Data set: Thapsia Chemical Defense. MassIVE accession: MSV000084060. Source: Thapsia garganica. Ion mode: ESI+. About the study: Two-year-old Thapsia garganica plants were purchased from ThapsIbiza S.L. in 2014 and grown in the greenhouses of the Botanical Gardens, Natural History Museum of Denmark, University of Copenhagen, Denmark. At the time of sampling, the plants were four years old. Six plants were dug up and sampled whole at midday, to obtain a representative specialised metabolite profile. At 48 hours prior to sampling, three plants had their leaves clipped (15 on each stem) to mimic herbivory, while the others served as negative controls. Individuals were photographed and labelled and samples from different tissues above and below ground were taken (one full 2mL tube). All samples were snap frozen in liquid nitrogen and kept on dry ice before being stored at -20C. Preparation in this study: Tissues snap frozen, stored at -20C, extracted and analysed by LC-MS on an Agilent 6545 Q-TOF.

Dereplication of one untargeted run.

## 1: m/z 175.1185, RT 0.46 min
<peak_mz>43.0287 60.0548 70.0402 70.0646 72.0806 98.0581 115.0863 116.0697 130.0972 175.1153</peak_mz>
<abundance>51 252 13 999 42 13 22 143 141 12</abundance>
<ann>"" "" "" "C4H8N+ loss of C2H7N3O2" "C4H10N+ loss of C2H5N3O2" "" "" "C5H10NO2+ loss of CH5N3" "C5H12N3O+ loss of CH3NO" ""</ann>
Assignment: [M+H]+ of Arginine (C6H14N4O2); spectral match. N=C(N)NCCCC(N)C(=O)O. Compound class: Organic acids and derivatives > Carboxylic acids and derivatives.

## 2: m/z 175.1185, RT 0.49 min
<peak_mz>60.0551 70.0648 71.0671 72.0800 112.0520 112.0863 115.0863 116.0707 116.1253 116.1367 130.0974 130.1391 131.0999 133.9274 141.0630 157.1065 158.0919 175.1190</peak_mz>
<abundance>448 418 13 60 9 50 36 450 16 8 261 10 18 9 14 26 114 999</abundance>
<ann>"" "C4H8N+ loss of C2H7N3O2" "" "C4H10N+ loss of C2H5N3O2" "" "C5H10N3+ loss of CH5NO2" "C5H11N2O+ loss of CH4N2O" "C5H10NO2+ loss of CH5N3" "" "" "C5H12N3O+ loss of CH3NO" "" "" "" "" "" "C6H12N3O2+ loss of NH3" "precursor"</ann>
Assignment: Arginine, C6H14N4O2, [M+H]+, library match (level 2). SMILES N=C(N)NCCCC(N)C(=O)O

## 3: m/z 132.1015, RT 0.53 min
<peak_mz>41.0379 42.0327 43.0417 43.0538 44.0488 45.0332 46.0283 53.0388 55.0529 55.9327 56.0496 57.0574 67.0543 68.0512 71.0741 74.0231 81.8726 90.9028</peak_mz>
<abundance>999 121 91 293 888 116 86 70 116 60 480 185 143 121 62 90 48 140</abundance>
<ann>"C3H5+ loss of C3H9NO2" "C2H4N+ loss of C4H10O2" "" "C3H7+ loss of C3H7NO2" "C2H6N+ loss of C4H8O2" "C2H5O+ loss of C4H9NO" "CH4NO+ loss of C5H10O" "C4H5+ loss of C2H9NO2" "C4H7+ loss of C2H7NO2" "" "C3H6N+ loss of C3H8O2" "" "C5H7+ loss of CH7NO2" "" "" "C2H4NO2+ loss of C4H10" "" ""</ann>
Assignment: Likely formula C6H13NO2 ([M+H]+, ion C6H14NO2+). Estimated probability 0.83.
Possible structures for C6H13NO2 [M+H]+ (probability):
Leucine, CC(C)CC(N)C(=O)O, p=14%
Norleucine, CCCCC(N)C(=O)O, p=6%
none of these, p=80%

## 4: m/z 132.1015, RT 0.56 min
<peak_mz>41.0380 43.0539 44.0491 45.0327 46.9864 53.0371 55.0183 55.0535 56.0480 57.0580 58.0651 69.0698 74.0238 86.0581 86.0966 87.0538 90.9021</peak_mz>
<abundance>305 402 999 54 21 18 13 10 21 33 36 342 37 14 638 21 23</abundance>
<ann>"C3H5+ loss of C3H9NO2" "C3H7+ loss of C3H7NO2" "C2H6N+ loss of C4H8O2" "" "" "" "" "" "" "" "" "C5H9+ loss of CH5NO2" "" "" "C5H12N+ loss of CH2O2" "" ""</ann>
Assignment: C6H13NO2, [M+H]+: Leucine or an isomer (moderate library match). CC(C)CC(N)C(=O)O Ambiguous: Isoleucine (CCC(C)C(N)C(=O)O) fits too.

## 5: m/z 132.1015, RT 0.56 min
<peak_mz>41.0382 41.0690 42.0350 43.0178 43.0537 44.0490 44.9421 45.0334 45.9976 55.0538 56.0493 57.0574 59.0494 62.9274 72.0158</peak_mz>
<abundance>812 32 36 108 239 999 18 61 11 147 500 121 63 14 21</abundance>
<ann>"C3H5+ loss of C3H9NO2" "" "" "C2H3O+ loss of C4H11NO" "C3H7+ loss of C3H7NO2" "C2H6N+ loss of C4H8O2" "" "C2H5O+ loss of C4H9NO" "" "C4H7+ loss of C2H7NO2" "C3H6N+ loss of C3H8O2" "" "C3H7O+ loss of C3H7NO" "" ""</ann>
Assignment: Likely formula C6H13NO2 ([M+H]+, ion C6H14NO2+). Estimated probability 0.85.
Possible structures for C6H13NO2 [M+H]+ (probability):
Leucine, CC(C)CC(N)C(=O)O, p=15%
Norleucine, CCCCC(N)C(=O)O, p=6%
none of these, p=79%

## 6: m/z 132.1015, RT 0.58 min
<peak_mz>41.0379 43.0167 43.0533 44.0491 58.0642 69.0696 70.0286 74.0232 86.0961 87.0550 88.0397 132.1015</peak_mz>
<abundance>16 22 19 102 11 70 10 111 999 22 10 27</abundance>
<ann>"C3H5+ loss of C3H9NO2" "" "C3H7+ loss of C3H7NO2" "C2H6N+ loss of C4H8O2" "" "C5H9+ loss of CH5NO2" "" "" "C5H12N+ loss of CH2O2" "" "" "precursor"</ann>
Assignment: [M+H]+ of C6H13NO2. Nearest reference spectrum Leucine, C(C(C)C)C(N)C(=O)O; the fit is partial, so an isomer is as likely. The isomer Norleucine (CCCCC(N)C(=O)O) fits about as well.

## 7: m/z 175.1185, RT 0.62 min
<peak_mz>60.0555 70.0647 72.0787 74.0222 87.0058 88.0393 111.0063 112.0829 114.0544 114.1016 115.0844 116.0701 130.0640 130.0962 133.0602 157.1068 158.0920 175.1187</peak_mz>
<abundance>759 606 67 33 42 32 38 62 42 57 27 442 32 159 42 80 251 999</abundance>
<ann>"" "C4H8N+ loss of C2H7N3O2" "" "" "" "" "" "" "" "C5H12N3+ loss of CH3NO2" "" "C5H10NO2+ loss of CH5N3" "" "C5H12N3O+ loss of CH3NO" "" "C6H13N4O+ loss of H2O" "C6H12N3O2+ loss of NH3" "precursor"</ann>
Assignment: Neutral formula C6H14N4O2 ([M+H]+); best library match Arginine, SMILES OC(=O)C(N)CCCNC(=N)N.

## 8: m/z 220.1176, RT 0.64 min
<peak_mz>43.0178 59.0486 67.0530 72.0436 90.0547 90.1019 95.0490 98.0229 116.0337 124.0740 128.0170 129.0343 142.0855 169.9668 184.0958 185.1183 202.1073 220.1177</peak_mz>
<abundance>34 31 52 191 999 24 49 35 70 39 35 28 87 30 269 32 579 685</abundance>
<ann>"" "" "" "C3H6NO+ loss of C6H12O4" "C3H8NO2+ loss of C6H10O3" "" "C6H7O+ loss of C3H11NO4" "C4H4NO2+ loss of C5H14O3" "C4H6NO3+ loss of C5H12O2" "" "" "" "C7H12NO2+ loss of C2H6O3" "" "C9H14NO3+ loss of 2 H2O" "" "C9H16NO4+ loss of H2O" "precursor"</ann>
Assignment: [M+H]+ of pantothenic acid (C9H17NO5); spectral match. CC(C)(CO)C(O)C(=O)NCCC(=O)O. Belongs to Organic oxygen compounds > Organooxygen compounds.

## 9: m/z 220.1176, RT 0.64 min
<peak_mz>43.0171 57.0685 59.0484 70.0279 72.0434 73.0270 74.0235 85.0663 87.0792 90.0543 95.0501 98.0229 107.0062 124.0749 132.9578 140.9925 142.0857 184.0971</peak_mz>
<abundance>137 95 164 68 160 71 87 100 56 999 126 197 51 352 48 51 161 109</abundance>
<ann>"" "" "C3H7O+ loss of C6H11NO4" "C3H4NO+ loss of C6H14O4" "C3H6NO+ loss of C6H12O4" "C3H5O2+ loss of C6H13NO3" "C2H4NO2+ loss of C7H14O3" "" "C5H11O+ loss of C4H7NO4" "C3H8NO2+ loss of C6H10O3" "C6H7O+ loss of C3H11NO4" "C4H4NO2+ loss of C5H14O3" "" "C7H10NO+ loss of C2H8O4" "" "" "C7H12NO2+ loss of C2H6O3" "C9H14NO3+ loss of 2 H2O"</ann>
Assignment: Level 3: C9H17NO5 | [M+H]+ | pantothenic acid or isomer | CC(C)(CO)C(O)C(=O)NCCC(=O)O

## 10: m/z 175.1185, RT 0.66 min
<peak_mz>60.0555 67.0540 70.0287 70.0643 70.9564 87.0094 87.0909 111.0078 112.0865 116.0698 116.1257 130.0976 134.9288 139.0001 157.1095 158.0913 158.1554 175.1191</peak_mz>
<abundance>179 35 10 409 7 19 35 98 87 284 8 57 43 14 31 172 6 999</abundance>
<ann>"" "" "" "C4H8N+ loss of C2H7N3O2" "" "" "" "" "C5H10N3+ loss of CH5NO2" "C5H10NO2+ loss of CH5N3" "" "C5H12N3O+ loss of CH3NO" "" "" "" "C6H12N3O2+ loss of NH3" "" "precursor"</ann>
Assignment: [M+H]+ of Arginine (C6H14N4O2); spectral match. N=C(N)NCCCC(N)C(=O)O. Class: Organic acids and derivatives > Carboxylic acids and derivatives.

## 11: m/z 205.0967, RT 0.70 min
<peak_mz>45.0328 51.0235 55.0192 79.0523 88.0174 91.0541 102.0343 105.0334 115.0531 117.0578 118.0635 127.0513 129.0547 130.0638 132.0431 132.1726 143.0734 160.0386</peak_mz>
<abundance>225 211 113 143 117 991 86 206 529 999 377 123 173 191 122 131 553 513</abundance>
<ann>"C2H5O+ loss of C9H8N2O" "C4H3+ loss of C7H10N2O2" "" "" "" "C7H7+ loss of C4H6N2O2" "C7H4N+ loss of C4H9NO2" "C7H5O+ loss of C4H8N2O" "C9H7+ loss of C2H6N2O2" "C8H7N+•" "" "" "" "C9H8N+ loss of C2H5NO2" "C8H6NO+ loss of C3H7NO" "" "C10H9N+•" "C9H6NO2+ loss of C2H7N"</ann>
Assignment: Likely formula C11H12N2O2 ([M+H]+, ion C11H13N2O2+). Estimated probability 1.00.
Possible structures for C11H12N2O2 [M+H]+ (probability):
Tryptophan, NC(Cc1c[nH]c2ccccc12)C(=O)O, p=17%
3-(2-aminoethyl)-1H-indole-5-carboxylic acid, NCCc1c[nH]c2ccc(C(=O)O)cc12, p=4%
none of these, p=79%

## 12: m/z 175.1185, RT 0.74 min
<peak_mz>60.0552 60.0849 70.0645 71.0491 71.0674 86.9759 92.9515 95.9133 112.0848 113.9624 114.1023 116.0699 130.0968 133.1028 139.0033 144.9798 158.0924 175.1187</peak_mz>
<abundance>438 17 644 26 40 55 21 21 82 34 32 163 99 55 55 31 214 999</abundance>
<ann>"" "" "C4H8N+ loss of C2H7N3O2" "" "" "" "" "" "" "" "" "C5H10NO2+ loss of CH5N3" "C5H12N3O+ loss of CH3NO" "" "" "" "C6H12N3O2+ loss of NH3" "precursor"</ann>
Assignment: C6H14N4O2, seen as [M+H]+. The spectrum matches Arginine, N=C(N)NCCCC(N)C(=O)O (MSI level 2).

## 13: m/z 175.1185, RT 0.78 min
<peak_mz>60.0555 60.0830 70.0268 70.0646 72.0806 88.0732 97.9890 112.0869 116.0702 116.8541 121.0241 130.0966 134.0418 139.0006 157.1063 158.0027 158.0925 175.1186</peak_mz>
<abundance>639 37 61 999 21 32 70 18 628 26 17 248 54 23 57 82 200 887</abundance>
<ann>"" "" "" "C4H8N+ loss of C2H7N3O2" "C4H10N+ loss of C2H5N3O2" "" "" "C5H10N3+ loss of CH5NO2" "C5H10NO2+ loss of CH5N3" "" "" "C5H12N3O+ loss of CH3NO" "" "" "" "" "C6H12N3O2+ loss of NH3" "precursor"</ann>
Assignment: [M+H]+, C6H14N4O2, N=C(N)NCCCC(N)C(=O)O, Arginine [level 2]

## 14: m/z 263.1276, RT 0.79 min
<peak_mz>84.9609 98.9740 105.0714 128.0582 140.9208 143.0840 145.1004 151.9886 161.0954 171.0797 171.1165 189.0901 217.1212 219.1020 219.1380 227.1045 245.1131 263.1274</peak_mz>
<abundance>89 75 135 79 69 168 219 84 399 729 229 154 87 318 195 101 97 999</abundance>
<ann>"" "" "" "" "" "C11H11+ loss of C4H8O4" "C11H13+ loss of C4H6O4" "" "C11H13O+ loss of C4H6O3" "C12H11O+ loss of C3H8O3" "C13H15+ loss of C2H4O4" "C12H13O2+ loss of C3H6O2" "C14H17O2+ loss of CH2O2" "C13H15O3+ loss of C2H4O" "C14H19O2+ loss of CO2" "C15H15O2+ loss of 2 H2O" "" "precursor"</ann>
Assignment: Ion formula C15H19O4+; adduct and structure open. Estimated probability 1.00.

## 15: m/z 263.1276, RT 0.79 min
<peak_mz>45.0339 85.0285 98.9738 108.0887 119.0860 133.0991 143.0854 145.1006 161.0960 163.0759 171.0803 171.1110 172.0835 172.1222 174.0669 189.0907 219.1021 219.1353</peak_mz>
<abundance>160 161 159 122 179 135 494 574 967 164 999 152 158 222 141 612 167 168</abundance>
<ann>"C2H5O+" "C4H5O2+ loss of C11H14O2" "" "" "C9H11+ loss of C6H8O4" "" "C11H11+ loss of C4H8O4" "C11H13+ loss of C4H6O4" "C11H13O+ loss of C4H6O3" "C10H11O2+ loss of C5H8O2" "C12H11O+ loss of C3H8O3" "" "" "" "C11H10O2+•" "C12H13O2+ loss of C3H6O2" "C13H15O3+ loss of C2H4O" ""</ann>
Assignment: Ion formula C15H19O4+; adduct and structure open. Estimated probability 1.00.

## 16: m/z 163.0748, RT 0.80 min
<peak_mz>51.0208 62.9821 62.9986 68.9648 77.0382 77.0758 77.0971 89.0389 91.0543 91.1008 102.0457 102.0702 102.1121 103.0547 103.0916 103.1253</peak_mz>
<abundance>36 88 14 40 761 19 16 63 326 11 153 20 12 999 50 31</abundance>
<ann>"" "" "" "" "C6H5+ loss of C4H6O2" "" "" "C7H5+ loss of C3H6O2" "C7H7+ loss of C3H4O2" "" "C8H6+•" "" "" "C8H7+ loss of C2H4O2" "" ""</ann>
Assignment: Ion formula C10H11O2+; adduct and structure open. Estimated probability 1.00. Co-elutes with 15, which gives this ion as a fragment: possibly formed in the source.

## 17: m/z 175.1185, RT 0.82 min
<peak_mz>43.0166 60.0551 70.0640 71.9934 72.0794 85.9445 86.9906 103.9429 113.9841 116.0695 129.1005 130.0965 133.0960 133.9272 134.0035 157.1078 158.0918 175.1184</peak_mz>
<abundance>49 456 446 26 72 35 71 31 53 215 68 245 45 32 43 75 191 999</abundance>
<ann>"" "" "C4H8N+ loss of C2H7N3O2" "" "C4H10N+ loss of C2H5N3O2" "" "" "" "" "C5H10NO2+ loss of CH5N3" "" "C5H12N3O+ loss of CH3NO" "" "" "" "C6H13N4O+ loss of H2O" "C6H12N3O2+ loss of NH3" "precursor"</ann>
Assignment: Tentative: Arginine (C6H14N4O2, [M+H]+), N=C(N)NCCCC(N)C(=O)O, or a close isomer. Class: Organic acids and derivatives / Carboxylic acids and derivatives.

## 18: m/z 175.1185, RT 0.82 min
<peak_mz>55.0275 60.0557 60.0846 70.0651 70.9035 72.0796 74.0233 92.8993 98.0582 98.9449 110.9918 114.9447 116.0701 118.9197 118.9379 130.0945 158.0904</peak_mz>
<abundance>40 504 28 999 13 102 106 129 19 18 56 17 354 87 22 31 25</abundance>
<ann>"" "" "" "C4H8N+ loss of C2H7N3O2" "" "C4H10N+ loss of C2H5N3O2" "" "" "" "" "" "" "C5H10NO2+ loss of CH5N3" "" "" "" ""</ann>
Assignment: Arginine, C6H14N4O2, [M+H]+, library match (level 2). SMILES N=C(N)NCCCC(N)C(=O)O

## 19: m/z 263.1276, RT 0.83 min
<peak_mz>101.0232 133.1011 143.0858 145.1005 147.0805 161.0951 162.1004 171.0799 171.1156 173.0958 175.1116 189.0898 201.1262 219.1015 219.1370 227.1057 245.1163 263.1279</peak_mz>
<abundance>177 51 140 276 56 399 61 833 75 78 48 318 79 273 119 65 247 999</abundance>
<ann>"C4H5O3+ loss of C11H14O" "C10H13+ loss of C5H6O4" "C11H11+ loss of C4H8O4" "C11H13+ loss of C4H6O4" "C10H11O+ loss of C5H8O3" "C11H13O+ loss of C4H6O3" "" "C12H11O+ loss of C3H8O3" "C13H15+ loss of C2H4O4" "C12H13O+ loss of C3H6O3" "C12H15O+ loss of C3H4O3" "C12H13O2+ loss of C3H6O2" "C14H17O+ loss of CH2O3" "C13H15O3+ loss of C2H4O" "C14H19O2+ loss of CO2" "C15H15O2+ loss of 2 H2O" "C15H17O3+ loss of H2O" "precursor"</ann>
Assignment: Ion formula C15H19O4+; adduct and structure open. Estimated probability 1.00.

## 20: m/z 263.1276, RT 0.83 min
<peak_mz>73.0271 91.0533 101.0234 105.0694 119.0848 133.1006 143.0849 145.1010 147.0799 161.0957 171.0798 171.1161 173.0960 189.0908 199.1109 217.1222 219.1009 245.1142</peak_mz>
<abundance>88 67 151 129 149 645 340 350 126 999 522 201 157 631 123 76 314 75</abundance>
<ann>"C3H5O2+ loss of C12H14O2" "C7H7+ loss of C8H12O4" "C4H5O3+ loss of C11H14O" "C8H9+ loss of C7H10O4" "C9H11+ loss of C6H8O4" "C10H13+ loss of C5H6O4" "C11H11+ loss of C4H8O4" "C11H13+ loss of C4H6O4" "C10H11O+ loss of C5H8O3" "C11H13O+ loss of C4H6O3" "C12H11O+ loss of C3H8O3" "C13H15+ loss of C2H4O4" "C12H13O+ loss of C3H6O3" "C12H13O2+ loss of C3H6O2" "C14H15O+ loss of CH2O2 + H2O" "C14H17O2+ loss of CH2O2" "C13H15O3+ loss of C2H4O" ""</ann>
Assignment: Ion formula C15H19O4+; adduct and structure open. Estimated probability 1.00.

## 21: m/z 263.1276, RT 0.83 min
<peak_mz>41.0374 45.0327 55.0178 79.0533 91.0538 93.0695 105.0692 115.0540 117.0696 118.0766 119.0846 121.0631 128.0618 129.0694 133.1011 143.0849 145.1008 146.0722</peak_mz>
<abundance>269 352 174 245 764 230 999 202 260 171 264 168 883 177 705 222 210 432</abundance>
<ann>"C3H5+" "C2H5O+" "C3H3O+" "C6H7+ loss of C9H12O4" "C7H7+ loss of C8H12O4" "C7H9+ loss of C8H10O4" "C8H9+ loss of C7H10O4" "C9H7+ loss of C6H12O4" "C9H9+ loss of C6H10O4" "C9H10+•" "C9H11+ loss of C6H8O4" "" "C10H8+•" "C10H9+ loss of C5H10O4" "C10H13+ loss of C5H6O4" "C11H11+ loss of C4H8O4" "C11H13+ loss of C4H6O4" "C10H10O+•"</ann>
Assignment: Ion formula C15H19O4+; adduct and structure open. Estimated probability 1.00.

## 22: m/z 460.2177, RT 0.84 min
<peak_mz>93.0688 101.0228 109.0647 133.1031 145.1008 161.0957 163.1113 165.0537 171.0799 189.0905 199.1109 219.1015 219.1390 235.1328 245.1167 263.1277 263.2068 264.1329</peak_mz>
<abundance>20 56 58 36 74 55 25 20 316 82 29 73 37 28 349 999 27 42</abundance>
<ann>"" "C4H5O3+" "C7H9O+" "" "C11H13+" "C11H13O+" "" "" "C12H11O+" "C12H13O2+" "" "C13H15O3+" "" "" "C15H17O3+" "C15H19O4+ loss of C6H15NO6" "" ""</ann>
Assignment: Likely formula C21H30O10 ([M+NH4]+, ion C21H34NO10+). Estimated probability 0.98.

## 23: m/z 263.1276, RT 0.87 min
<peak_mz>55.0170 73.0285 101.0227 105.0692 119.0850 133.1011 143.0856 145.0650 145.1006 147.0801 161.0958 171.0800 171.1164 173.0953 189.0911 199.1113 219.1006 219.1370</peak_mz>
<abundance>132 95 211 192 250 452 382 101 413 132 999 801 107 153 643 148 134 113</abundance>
<ann>"C3H3O+" "C3H5O2+ loss of C12H14O2" "C4H5O3+ loss of C11H14O" "C8H9+ loss of C7H10O4" "C9H11+ loss of C6H8O4" "C10H13+ loss of C5H6O4" "C11H11+ loss of C4H8O4" "C10H9O+ loss of C5H10O3" "C11H13+ loss of C4H6O4" "C10H11O+ loss of C5H8O3" "C11H13O+ loss of C4H6O3" "C12H11O+ loss of C3H8O3" "C13H15+ loss of C2H4O4" "C12H13O+ loss of C3H6O3" "C12H13O2+ loss of C3H6O2" "C14H15O+ loss of CH2O2 + H2O" "C13H15O3+ loss of C2H4O" "C14H19O2+ loss of CO2"</ann>
Assignment: Ion formula C15H19O4+; adduct and structure open. Estimated probability 1.00.

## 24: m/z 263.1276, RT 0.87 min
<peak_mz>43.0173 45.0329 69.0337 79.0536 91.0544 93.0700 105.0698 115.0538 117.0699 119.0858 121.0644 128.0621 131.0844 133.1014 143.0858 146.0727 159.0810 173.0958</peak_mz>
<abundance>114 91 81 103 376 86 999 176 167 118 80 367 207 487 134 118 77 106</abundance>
<ann>"C2H3O+" "C2H5O+" "C4H5O+ loss of C11H14O3" "C6H7+ loss of C9H12O4" "C7H7+ loss of C8H12O4" "C7H9+ loss of C8H10O4" "C8H9+ loss of C7H10O4" "C9H7+ loss of C6H12O4" "C9H9+ loss of C6H10O4" "C9H11+ loss of C6H8O4" "C8H9O+ loss of C7H10O3" "C10H8+•" "C10H11+ loss of C5H8O4" "C10H13+ loss of C5H6O4" "C11H11+ loss of C4H8O4" "C10H10O+•" "C11H11O+ loss of C4H8O3" "C12H13O+ loss of C3H6O3"</ann>
Assignment: Ion formula C15H19O4+; adduct and structure open. Estimated probability 1.00.

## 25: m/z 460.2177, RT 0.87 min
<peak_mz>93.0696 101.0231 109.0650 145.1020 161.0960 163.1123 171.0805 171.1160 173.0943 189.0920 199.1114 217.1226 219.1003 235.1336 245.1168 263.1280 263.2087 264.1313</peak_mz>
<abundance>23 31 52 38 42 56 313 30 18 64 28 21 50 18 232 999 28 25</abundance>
<ann>"" "" "C7H9O+" "" "C11H13O+" "C11H15O+" "C12H11O+" "" "" "" "" "" "C13H15O3+" "" "C15H17O3+" "C15H19O4+ loss of C6H15NO6" "" ""</ann>
Assignment: Likely formula C21H30O10 ([M+NH4]+, ion C21H34NO10+). Estimated probability 0.99.

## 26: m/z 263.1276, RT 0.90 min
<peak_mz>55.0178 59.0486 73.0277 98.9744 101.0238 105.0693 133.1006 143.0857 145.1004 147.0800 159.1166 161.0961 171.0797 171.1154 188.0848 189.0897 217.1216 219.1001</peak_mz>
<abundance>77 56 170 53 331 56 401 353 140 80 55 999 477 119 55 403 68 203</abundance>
<ann>"C3H3O+" "C3H7O+" "C3H5O2+ loss of C12H14O2" "" "C4H5O3+ loss of C11H14O" "C8H9+ loss of C7H10O4" "C10H13+ loss of C5H6O4" "C11H11+ loss of C4H8O4" "C11H13+ loss of C4H6O4" "C10H11O+ loss of C5H8O3" "C12H15+ loss of C3H4O4" "C11H13O+ loss of C4H6O3" "C12H11O+ loss of C3H8O3" "C13H15+ loss of C2H4O4" "" "C12H13O2+ loss of C3H6O2" "C14H17O2+ loss of CH2O2" "C13H15O3+ loss of C2H4O"</ann>
Assignment: Ion formula C15H19O4+; adduct and structure open. Estimated probability 1.00.

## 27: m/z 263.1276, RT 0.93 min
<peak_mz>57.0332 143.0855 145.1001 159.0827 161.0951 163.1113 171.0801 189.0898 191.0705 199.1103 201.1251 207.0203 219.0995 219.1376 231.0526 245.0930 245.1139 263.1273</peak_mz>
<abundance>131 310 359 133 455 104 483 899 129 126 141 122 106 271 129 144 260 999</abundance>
<ann>"C3H5O+" "C11H11+ loss of C4H8O4" "C11H13+ loss of C4H6O4" "" "C11H13O+ loss of C4H6O3" "C11H15O+ loss of C4H4O3" "C12H11O+ loss of C3H8O3" "C12H13O2+ loss of C3H6O2" "C11H11O3+ loss of C4H8O" "C14H15O+ loss of CH2O2 + H2O" "" "" "C13H15O3+ loss of C2H4O" "C14H19O2+ loss of CO2" "" "" "" "precursor"</ann>
Assignment: Ion formula C15H19O4+; adduct and structure open. Estimated probability 1.00.

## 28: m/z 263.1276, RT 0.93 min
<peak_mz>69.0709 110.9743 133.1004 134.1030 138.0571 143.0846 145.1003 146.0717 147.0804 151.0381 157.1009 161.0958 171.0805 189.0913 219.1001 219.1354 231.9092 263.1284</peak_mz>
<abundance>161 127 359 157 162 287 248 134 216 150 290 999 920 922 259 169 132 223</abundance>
<ann>"C5H9+ loss of C10H10O4" "" "C10H13+ loss of C5H6O4" "" "" "C11H11+ loss of C4H8O4" "C11H13+ loss of C4H6O4" "C10H10O+•" "C10H11O+ loss of C5H8O3" "C8H7O3+ loss of C7H12O" "C12H13+ loss of C3H6O4" "C11H13O+ loss of C4H6O3" "C12H11O+ loss of C3H8O3" "C12H13O2+ loss of C3H6O2" "C13H15O3+ loss of C2H4O" "" "" "precursor"</ann>
Assignment: Ion formula C15H19O4+; adduct and structure open. Estimated probability 1.00.

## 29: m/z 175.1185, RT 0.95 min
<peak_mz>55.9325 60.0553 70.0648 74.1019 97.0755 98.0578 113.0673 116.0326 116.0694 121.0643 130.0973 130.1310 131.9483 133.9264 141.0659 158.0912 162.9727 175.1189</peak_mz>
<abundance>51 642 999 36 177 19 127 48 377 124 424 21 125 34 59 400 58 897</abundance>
<ann>"" "" "C4H8N+ loss of C2H7N3O2" "" "" "" "" "" "C5H10NO2+ loss of CH5N3" "" "C5H12N3O+ loss of CH3NO" "" "" "" "" "C6H12N3O2+ loss of NH3" "" "precursor"</ann>
Assignment: Formula C6H14N4O2, ion [M+H]+. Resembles Arginine (N=C(N)NCCCC(N)C(=O)O) but not peak for peak; possibly an isomer. (Carboxylic acids and derivatives)
